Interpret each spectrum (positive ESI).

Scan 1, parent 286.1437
"115.0534","25.0" "C9H7+ loss of C8H13NO3"
"135.0426","40.1" "C8H7O2+ loss of C9H13NO"
"136.0476","3.9"
"138.0934","3.1"
"143.0496","22.6"
"144.0509","3.2"
"151.0980","5.3"
"159.0420","5.7"
"171.0440","16.2" "C11H7O2+ loss of C6H13NO"
"173.0594","5.6" "C11H9O2+ from *C=CC=Cc1ccc2c(c1)OCO2"
"201.0539","100.0" "C12H9O3+ from *C(=O)C=CC=Cc1ccc2c(c1)OCO2"
"202.0566","13.3"
"284.2948","5.3"
"286.1424","10.0" "precursor"
Best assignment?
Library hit: Piperine; C17H19NO3; [M+H]+; O=C(C=CC=Cc1ccc2c(c1)OCO2)N1CCCCC1. Belongs to Alkaloids and derivatives. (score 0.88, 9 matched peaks). tR 10.3 min.

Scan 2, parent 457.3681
"121.1001","29.7" "C9H13+"
"131.0860","21.0"
"133.1002","39.1" "C10H13+"
"135.0790","30.9" "C9H11O+"
"145.1010","34.0" "C11H13+"
"157.0999","33.8" "C12H13+"
"159.1160","38.6" "C12H15+"
"173.1315","100.0" "C13H17+"
"174.1354","24.2"
"183.1171","15.9"
"187.1467","15.6" "C14H19+"
"197.1314","17.2" "C15H17+"
"199.1473","32.8" "C15H19+"
"257.1892","36.3" "C18H25O+"
What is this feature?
The ion is C30H49O3+. tR 10.4 min.

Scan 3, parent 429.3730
"137.0957","5.7" "C9H13O+"
"149.0948","12.0" "C10H13O+"
"163.1116","15.3" "C11H15O+"
"165.0902","100.0" "C10H13O2+"
"166.0943","13.3"
"167.0693","4.6"
"175.1111","5.6" "C12H15O+"
"177.0896","19.5" "C11H13O2+"
"191.1057","16.8" "C12H15O2+"
"201.1265","4.0" "C14H17O+"
"205.1215","16.5" "C13H17O2+"
"219.1373","9.2" "C14H19O2+"
"233.1528","5.4" "C15H21O2+ loss of C14H28"
"429.3722","16.0" "precursor"
Identity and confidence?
The ion is C29H49O2+. Likely class: Prenol lipids. tR 10.6 min.

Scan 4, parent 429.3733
"137.0947","5.2" "C9H13O+"
"149.0952","13.0" "C10H13O+"
"151.0741","4.5" "C9H11O2+"
"163.1109","16.2" "C11H15O+"
"165.0903","100.0" "C10H13O2+"
"166.0934","10.8"
"167.0695","7.0"
"175.1114","7.0" "C12H15O+"
"177.0903","19.5" "C11H13O2+"
"191.1059","18.5" "C12H15O2+"
"205.1213","17.1" "C13H17O2+"
"219.1371","10.1" "C14H19O2+"
"233.1532","5.3" "C15H21O2+ loss of C14H28"
"429.3727","17.5" "precursor"
What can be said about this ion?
The ion is C29H49O2+. tR 10.7 min.
Structure candidates, most likely first: Cc1c(C)c2c(c(C)c1O)C=CC(C)(CCCC(C)CCCC(C)CCCC(C)C)O2 as [M+H]+ (0.12); Tocopherylquinone, CC1=C(C)C(=O)C(CCC(C)(O)CCCC(C)CCCC(C)CCCC(C)C)=C(C)C1=O as [M+H-H2O]+ (0.09); Cc1c(C)c2c(c(C)c1O)CCC(C)(CCCC(C)CCCC(C)CCCC(C)(C)O)O2 as [M+H-H2O]+ (0.04); 13-hydroxy-alpha-tocopherol, Cc1c(C)c2c(c(C)c1O)CCC(C)(CCCC(C)CCCC(C)CCCC(C)CO)O2 as [M+H-H2O]+ (0.03); none of these (0.72)

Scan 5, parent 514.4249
"98.0589","40.4" "C5H8NO+"
"109.1014","4.8" "C8H13+"
"131.0851","4.5" "C10H11+"
"133.1007","42.6" "C10H13+"
"134.1039","6.3"
"145.1003","61.2" "C11H13+"
"146.1050","6.2"
"159.1167","23.7" "C12H15+"
"166.1218","12.7" "C10H16NO+"
"173.1329","9.7"
"201.1637","84.3" "C15H21+"
"202.1667","18.6"
"286.2160","100.0" "C19H28NO+"
"287.2204","28.9"
Which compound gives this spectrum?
The ion is C33H56NO3+. tR 10.7 min.

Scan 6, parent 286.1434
"115.0532","16.7" "C9H7+ loss of C8H13NO3"
"135.0432","40.1" "C8H7O2+ loss of C9H13NO"
"138.0906","4.2"
"143.0476","19.9" "C10H7O+ loss of C7H13NO2"
"151.0989","6.4"
"159.0431","5.1" "C10H7O2+ loss of C7H13NO"
"171.0426","19.9" "C11H7O2+ loss of C6H13NO"
"173.0584","8.2" "C11H9O2+ from *C=CC=Cc1ccc2c(c1)OCO2"
"201.0533","100.0" "C12H9O3+ from *C(=O)C=CC=Cc1ccc2c(c1)OCO2"
"202.0565","8.6"
"228.8924","4.5"
"256.8881","2.9"
"284.2975","3.6"
"286.1423","10.7" "precursor"
What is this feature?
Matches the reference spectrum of Piperine. Formula C17H19NO3, ion [M+H]+, structure O=C(C=CC=Cc1ccc2c(c1)OCO2)N1CCCCC1. (Alkaloids and derivatives). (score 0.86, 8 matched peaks). tR 10.8 min.

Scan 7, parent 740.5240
"95.0844","2.2"
"109.1010","2.7"
"123.1156","2.7"
"263.2366","8.2" "C18H31O+"
"306.2793","8.5"
"337.2731","8.7" "C21H37O3+"
"599.5041","100.0"
"600.5080","50.5" "C35H71NO4P+ loss of C6H4O4"
"601.5091","10.9"
Best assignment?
Level 3: PE 36:4 | C41H74NO8P | [M+H]+. Sum composition; the individual chains are not resolved. tR 10.9 min.

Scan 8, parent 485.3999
"109.0646","24.2" "C7H9O+"
"121.1011","43.1" "C9H13+"
"131.0845","31.7" "C10H11+"
"133.1011","48.1" "C10H13+"
"135.0796","55.4" "C9H11O+"
"145.1005","34.4" "C11H13+"
"157.1010","48.0" "C12H13+"
"159.1156","48.3" "C12H15+"
"173.1314","100.0" "C13H17+"
"174.1357","28.8"
"199.1468","41.3" "C15H19+"
"201.1271","30.2" "C14H17O+"
"239.1783","22.3" "C18H23+"
"257.1911","65.6"
Best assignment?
The ion is C32H53O3+. tR 10.9 min.

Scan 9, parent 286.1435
"115.0530","22.1" "C9H7+ loss of C8H13NO3"
"115.9632","7.3"
"135.0429","42.7" "C8H7O2+ loss of C9H13NO"
"143.0471","23.7"
"159.0440","6.0" "C10H7O2+ loss of C7H13NO"
"171.0437","22.3" "C11H7O2+ loss of C6H13NO"
"173.0587","8.2" "C11H9O2+ loss of C6H11NO"
"201.0545","100.0" "C12H9O3+ loss of C5H11N"
"202.0569","9.4"
"210.8835","8.4"
"228.8948","13.3"
"233.8993","6.5"
"238.8801","7.1"
"286.1428","14.0" "precursor"
What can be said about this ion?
The ion is C17H20NO3+. Likely class: Benzodioxoles. tR 11.4 min.

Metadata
Source given for the study: food metagenome
MS platform: maXis
Material: food
Extract: ethanol-water
Method: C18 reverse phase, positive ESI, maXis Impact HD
Dataset: GFOP - Food - Plate1-26;28
Keywords: Food, Global FoodOmics, GFOP, Beverage
Repository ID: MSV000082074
